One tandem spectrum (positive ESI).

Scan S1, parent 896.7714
Masse 896.7674 Int. 92 precursor
Masse 879.7471 Int. 100 C57H99O6+ loss of NH3
Masse 601.5210 Int. 133 C39H69O4+
Masse 599.5045 Int. 999 C39H67O4+
Masse 597.4883 Int. 155
Masse 263.2379 Int. 87 C18H31O+
Masse 123.1174 Int. 66 C9H15+
Masse 95.0862 Int. 123 C7H11+
Masse 81.0706 Int. 146 C6H9+
Masse 67.0551 Int. 82 C5H7+
triacylglycerol; TG 54:6; C57H98O6; [M+NH4]+. Only the total of carbons and double bonds is known. tR 2347 s.

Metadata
Species: Halapricum desulfurican
Acquired on: Q Exactive
Strain: HSR12-1
Material: archaeal cells, intact polar lipids
Study: Lipidome of archaea From Hypersaline Lakes1
Accession: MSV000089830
